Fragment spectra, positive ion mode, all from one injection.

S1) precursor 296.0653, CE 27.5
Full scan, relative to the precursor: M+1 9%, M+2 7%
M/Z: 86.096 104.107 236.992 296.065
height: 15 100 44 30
ann: [C5H12N+] [C5H14NO+ choline] [C5H11KO6P+ loss of C3H9N] [precursor]
ID: Best structure, with high confidence: Glycero-3-phosphocholine, C[N+](C)(C)CCOP(=O)([O-])OCC(O)CO (C8H20NO6P, [M+K]+). Likely class: Glycerophospholipids. Estimated probability 0.95. tR 113 s.
Ranked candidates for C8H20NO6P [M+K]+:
  Glycero-3-phosphocholine, C[N+](C)(C)CCOP(=O)([O-])OCC(O)CO (0.95)
  other (0.05)

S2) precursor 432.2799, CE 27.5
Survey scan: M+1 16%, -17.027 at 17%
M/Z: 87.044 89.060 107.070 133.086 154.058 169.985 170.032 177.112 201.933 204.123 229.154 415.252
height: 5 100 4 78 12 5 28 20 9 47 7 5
ann: [C4H7O2+] [C4H9O2+] [C4H11O3+] [C6H13O3+] - - - [C8H17O4+] - [C9H18NO4+] - [C18H39O10+ loss of NH3]
ID: The ion is C18H42NO10+. Likely class: Organooxygen compounds. Estimated probability 1.00. tR 123 s.

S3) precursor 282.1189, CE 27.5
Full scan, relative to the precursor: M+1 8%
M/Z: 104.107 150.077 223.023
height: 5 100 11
ann: - [C6H8N5+] -
ID: The ion is C11H16N5O4+. Estimated probability 0.99. tR 113 s.

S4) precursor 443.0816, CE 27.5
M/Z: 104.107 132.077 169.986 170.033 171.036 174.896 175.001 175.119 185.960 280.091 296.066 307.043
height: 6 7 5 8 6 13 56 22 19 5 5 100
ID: Unknown. tR 124 s.

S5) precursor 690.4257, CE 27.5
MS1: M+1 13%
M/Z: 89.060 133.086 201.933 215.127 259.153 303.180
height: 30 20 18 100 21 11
ann: [C4H9O2+] [C6H13O3+] - [C11H19O4+] [C13H23O5+] [C15H27O6+]
ID: Ion C31H64NO15+, likely [M+NH4]+ of C31H60O15; structure open. Estimated probability 0.96. tR 129 s.
Ranked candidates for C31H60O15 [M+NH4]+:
  O=C(O)CCCCCCCC(=O)OCCOCCOCCOCCOCCOCCOCCOCCOCCOCCOCCO (in silico) (0.20)
  other (0.80)

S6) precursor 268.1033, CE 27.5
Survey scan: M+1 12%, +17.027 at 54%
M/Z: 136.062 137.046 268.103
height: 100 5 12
ann: [C5H6N5+] [C5H5N4O+] [precursor]
ID: The ion is C10H14N5O4+. Estimated probability 1.00. tR 120 s.
Ranked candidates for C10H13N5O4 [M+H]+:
  Adenosine, Nc1ncnc2c1ncn2C1OC(CO)C(O)C1O (0.34)
  other (0.66)

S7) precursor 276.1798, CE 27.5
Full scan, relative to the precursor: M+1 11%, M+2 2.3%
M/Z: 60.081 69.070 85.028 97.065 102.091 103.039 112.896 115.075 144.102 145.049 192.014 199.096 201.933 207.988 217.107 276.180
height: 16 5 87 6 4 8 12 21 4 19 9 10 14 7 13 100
ann: [C3H10N+] [C5H9+] [C4H5O2+] [C6H9O+] [C5H12NO+] [C4H7O3+] - [C6H11O2+] [C7H14NO2+] [C6H9O4+] - [C10H15O4+ loss of C3H11NO] - - [C10H17O5+ loss of C3H9N] [precursor]
ID: [M+H]+ of CAR 6:0;O, C13H25NO5 (rule-based lipid annotation). tR 121 s.

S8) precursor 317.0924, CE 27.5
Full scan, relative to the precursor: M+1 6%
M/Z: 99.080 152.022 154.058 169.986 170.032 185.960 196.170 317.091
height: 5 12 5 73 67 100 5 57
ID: No confident match or formula. tR 128 s.

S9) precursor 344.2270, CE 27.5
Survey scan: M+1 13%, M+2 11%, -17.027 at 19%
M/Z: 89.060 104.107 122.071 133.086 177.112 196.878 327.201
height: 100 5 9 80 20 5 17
ann: [C4H9O2+] - - [C6H13O3+] [C8H17O4+] - [C14H31O8+ loss of NH3]
ID: Best structure, with high confidence: heptaethylene glycol, OCCOCCOCCOCCOCCOCCOCCO (C14H30O8, [M+NH4]+). Likely class: Organooxygen compounds. Estimated probability 0.95. tR 125 s.
Ranked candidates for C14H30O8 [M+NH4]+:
  heptaethylene glycol, OCCOCCOCCOCCOCCOCCOCCO (0.95)
  other (0.05)

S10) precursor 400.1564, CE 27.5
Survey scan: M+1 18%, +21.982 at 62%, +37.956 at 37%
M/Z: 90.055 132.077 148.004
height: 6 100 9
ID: No confident match or formula. tR 120 s.

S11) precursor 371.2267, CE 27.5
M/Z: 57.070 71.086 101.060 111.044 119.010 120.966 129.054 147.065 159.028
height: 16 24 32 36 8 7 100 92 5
ann: [C4H9+] [C5H11+] [C5H9O2+] [C6H7O2+] - - [C6H9O3+] [C6H11O4+] [C6H7O5+]
ID: The ion is C16H35O9+. This ion alone may not settle the call. Estimated probability 0.93. tR 127 s.

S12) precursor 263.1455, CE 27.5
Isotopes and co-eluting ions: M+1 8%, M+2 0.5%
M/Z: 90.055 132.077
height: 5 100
ann: [C3H8NO2+] [C4H10N3O2+]
ID: The ion is C8H19N6O4+. Likely class: Carboxylic acids and derivatives. Estimated probability 1.00. tR 127 s.

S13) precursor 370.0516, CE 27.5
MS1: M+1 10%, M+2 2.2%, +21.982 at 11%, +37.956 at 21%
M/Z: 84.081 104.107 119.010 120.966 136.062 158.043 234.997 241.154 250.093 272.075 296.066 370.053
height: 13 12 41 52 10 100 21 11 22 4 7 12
ann: - - [C5H4NaO2+] - [C5H6N5+ protonated adenine] [C5H5N5Na+] [C5H9NaO7P+] - - - - [precursor]
ID: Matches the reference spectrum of adenosine 5'-monophosphate. Formula C10H14N5O7P, ion [M+Na]+, structure Nc1ncnc2c1ncn2C1OC(COP(=O)(O)O)C(O)C1O. Compound class: Nucleosides, nucleotides, and analogues / Purine nucleotides. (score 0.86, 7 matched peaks). tR 113 s.

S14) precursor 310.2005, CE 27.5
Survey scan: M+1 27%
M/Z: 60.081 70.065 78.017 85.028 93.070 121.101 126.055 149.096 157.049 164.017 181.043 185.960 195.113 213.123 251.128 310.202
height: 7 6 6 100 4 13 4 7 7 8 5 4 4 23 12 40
ann: [C3H10N+] [C4H8N+] - [C4H5O2+] [C7H9+] [C9H13+] [C6H8NO2+] [C10H13O+] [C7H9O4+] - - - - - [C14H19O4+ loss of C3H9N] [precursor]
ID: Fragments are those of a acylcarnitine. Mass fits CAR 10:3, C17H27NO4, as [M+H]+. tR 131 s.

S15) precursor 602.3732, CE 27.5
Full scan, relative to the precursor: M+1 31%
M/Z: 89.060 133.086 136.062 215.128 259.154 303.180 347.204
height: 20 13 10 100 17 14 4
ann: [C4H9O2+] [C6H13O3+] - [C11H19O4+] [C13H23O5+] [C15H27O6+] -
ID: Ion C27H56NO13+, likely [M+NH4]+ of C27H52O13; structure open. Estimated probability 0.97. tR 131 s.
Ranked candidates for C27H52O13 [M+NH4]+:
  O=C(O)CCCCCCCC(=O)OCCOCCOCCOCCOCCOCCOCCOCCOCCO (in silico) (0.15)
  O=C(CCCCCCCC(=O)OCCOCCOCCOCCOCCO)OCCOCCOCCOCCO (in silico) (0.07)
  other (0.78)

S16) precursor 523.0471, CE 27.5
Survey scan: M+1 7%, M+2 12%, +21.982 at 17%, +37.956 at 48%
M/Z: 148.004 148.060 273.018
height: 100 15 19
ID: No confident match or formula. tR 121 s.

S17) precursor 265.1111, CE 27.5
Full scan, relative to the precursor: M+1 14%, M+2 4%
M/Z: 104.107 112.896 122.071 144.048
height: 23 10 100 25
ann: - - [C6H8N3+] [C6H10NOS+]
ID: The ion is C12H17N4OS+. Likely class: Diazines. Estimated probability 1.00. tR 114 s.

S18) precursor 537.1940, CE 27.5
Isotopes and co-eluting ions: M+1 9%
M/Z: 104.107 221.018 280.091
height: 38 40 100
ann: [C5H14NO+] - [C8H20NNaO6P+]
ID: The ion is C16H40N2NaO12P2+. Likely class: Glycerophospholipids. Estimated probability 0.97. tR 114 s.

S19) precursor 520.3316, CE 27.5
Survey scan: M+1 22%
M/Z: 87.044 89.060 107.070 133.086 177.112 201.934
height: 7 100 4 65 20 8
ann: [C4H7O2+] [C4H9O2+] - [C6H13O3+] [C8H17O4+] -
ID: undecaethylene glycol, C22H46O12, [M+NH4]+, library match (level 2). SMILES OCCOCCOCCOCCOCCOCCOCCOCCOCCOCCOCCO. Compound class: Organic oxygen compounds > Organooxygen compounds. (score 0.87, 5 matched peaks). tR 124 s.

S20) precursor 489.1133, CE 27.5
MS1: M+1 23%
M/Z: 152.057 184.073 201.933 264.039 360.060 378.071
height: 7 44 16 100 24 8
ann: - - - - [C10H20NO9P2+] -
ID: Level 2: Citicoline | C14H26N4O11P2 | [M+H]+ | C[N+](C)(C)CCOP(=O)([O-])OP(=O)(O)OCC1OC(n2ccc(N)nc2=O)C(O)C1O. (Nucleosides, nucleotides, and analogues / Pyrimidine nucleotides). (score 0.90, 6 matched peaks). tR 128 s.

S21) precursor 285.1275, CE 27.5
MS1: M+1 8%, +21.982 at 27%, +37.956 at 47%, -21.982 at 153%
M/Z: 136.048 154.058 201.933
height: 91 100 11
ann: [C4H7N3NaO+] [C4H9N3NaO2+] -
ID: The ion is C8H18N6NaO4+. This ion alone may not settle the call. Estimated probability 0.97. tR 117 s.

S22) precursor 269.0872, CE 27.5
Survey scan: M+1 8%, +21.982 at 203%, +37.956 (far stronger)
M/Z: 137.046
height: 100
ann: [C5H5N4O+]
ID: Best structure, with high confidence: Inosine, O=c1nc[nH]c2c1ncn2C1OC(CO)C(O)C1O (C10H12N4O5, [M+H]+). Likely class: Purine nucleosides. Estimated probability 0.91. tR 119 s.
Ranked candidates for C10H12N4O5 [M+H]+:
  Inosine, O=c1nc[nH]c2c1ncn2C1OC(CO)C(O)C1O (0.91)
  other (0.09)

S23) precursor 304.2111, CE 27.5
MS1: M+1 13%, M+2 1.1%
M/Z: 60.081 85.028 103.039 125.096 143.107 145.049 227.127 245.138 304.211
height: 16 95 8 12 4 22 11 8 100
ann: [C3H10N+] [C4H5O2+] [C4H7O3+] [C8H13O+] [C8H15O2+] [C6H9O4+] [C12H19O4+ loss of C3H11NO] [C12H21O5+ loss of C3H9N] [precursor]
ID: Lipid: CAR 8:0;O (C15H29NO5, [M+H]+). tR 125 s.

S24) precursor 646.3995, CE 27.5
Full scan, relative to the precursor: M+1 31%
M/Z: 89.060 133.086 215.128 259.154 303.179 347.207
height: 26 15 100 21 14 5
ann: [C4H9O2+] [C6H13O3+] [C11H19O4+] [C13H23O5+] [C15H27O6+] [C17H31O7+]
ID: Ion C29H60NO14+, likely [M+NH4]+ of C29H56O14; structure open. Estimated probability 0.98. tR 131 s.
Ranked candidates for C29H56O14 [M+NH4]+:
  O=C(O)CCCCCCCC(=O)OCCOCCOCCOCCOCCOCCOCCOCCOCCOCCO (in silico) (0.16)
  other (0.84)

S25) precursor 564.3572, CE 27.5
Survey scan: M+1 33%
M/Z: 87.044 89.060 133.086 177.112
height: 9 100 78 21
ann: [C4H7O2+] [C4H9O2+] [C6H13O3+] [C8H17O4+]
ID: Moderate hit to dodecaethylene glycol, OCCOCCOCCOCCOCCOCCOCCOCCOCCOCCOCCOCCO; C24H50O13 as [M+NH4]+. The formula is firmer than the structure. Compound class: Organooxygen compounds. tR 125 s.

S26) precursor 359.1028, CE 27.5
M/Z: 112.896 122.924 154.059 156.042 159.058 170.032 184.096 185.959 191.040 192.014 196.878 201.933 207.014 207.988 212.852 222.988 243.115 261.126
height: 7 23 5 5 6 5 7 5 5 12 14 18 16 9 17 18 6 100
ann: - - - [C3H11NO4P+] [C6H11N2OS+] - [C9H14NO3+] - - - - - - - - - - [C11H21N2O3S+ loss of H3PO4]
ID: Ion C11H24N2O7PS+, likely [M+H]+ of C11H23N2O7PS; structure open. Estimated probability 0.98. tR 116 s.
Ranked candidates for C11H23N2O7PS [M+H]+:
  Phosphopantetheine, CC(C)(COP(=O)(O)O)C(O)C(=O)NCCC(=O)NCCS (0.45)
  4'-Phosphopantetheine, CC(C)(COO[PH](=O)O)C(O)C(=O)NCCC(=O)NCCS (0.09)
  other (0.46)

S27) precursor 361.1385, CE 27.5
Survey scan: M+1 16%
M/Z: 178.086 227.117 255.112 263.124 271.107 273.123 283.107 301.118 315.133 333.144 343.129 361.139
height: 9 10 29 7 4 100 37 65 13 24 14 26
ann: [C10H12NO2+] [C14H15N2O+] [C15H15N2O2+] - [C15H15N2O3+ loss of C3H6O3] [C15H17N2O3+ loss of C3H4O3] [C16H15N2O3+ loss of C2H6O3] [C16H17N2O4+ loss of C2H4O2] [C17H19N2O4+ loss of CH2O2] [C17H21N2O5+ loss of CO] [C18H19N2O5+ loss of H2O] [precursor]
ID: Ion C18H21N2O6+, likely [M+H]+ of C18H20N2O6; structure open. Estimated probability 0.95. tR 128 s.
Ranked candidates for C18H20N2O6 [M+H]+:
  CC1=C(CCC(=O)O)C(=Cc2[nH]c(C=O)c(C)c2CCC(=O)O)NC1=O (in silico) (0.09)
  Cc1c(-c2[nH]c(C=O)c(CCC(=O)O)c2C)[nH]c(C=O)c1CCC(=O)O (in silico) (0.03)
  Cc1c(C=O)[nH]c(-c2[nH]c(C=O)c(C)c2CCC(=O)O)c1CCC(=O)O (in silico) (0.03)
  other (0.85)

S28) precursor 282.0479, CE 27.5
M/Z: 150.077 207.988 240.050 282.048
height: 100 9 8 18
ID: Not annotated. tR 124 s.

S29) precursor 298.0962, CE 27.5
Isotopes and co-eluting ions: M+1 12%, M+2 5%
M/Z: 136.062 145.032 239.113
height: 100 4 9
ann: [C5H6N5+ protonated adenine] [C6H9O2S+] -
ID: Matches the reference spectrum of 5'-methylthioadenosine. Formula C11H15N5O3S, ion [M+H]+, structure CSCC1OC(n2cnc3c(N)ncnc32)C(O)C1O. Belongs to Nucleosides, nucleotides, and analogues > 5-deoxyribonucleosides. tR 128 s.

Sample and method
MS platform: Thermo Q Exactive Orbitrap
Run type: pooled QC
Method: positive mode
Sample metadata: chromatography: Reversed phase; Imtakt Cadenza CD-C18 (150 x 2.1mm, 3um); material: Heart; sample source: Heart
Study: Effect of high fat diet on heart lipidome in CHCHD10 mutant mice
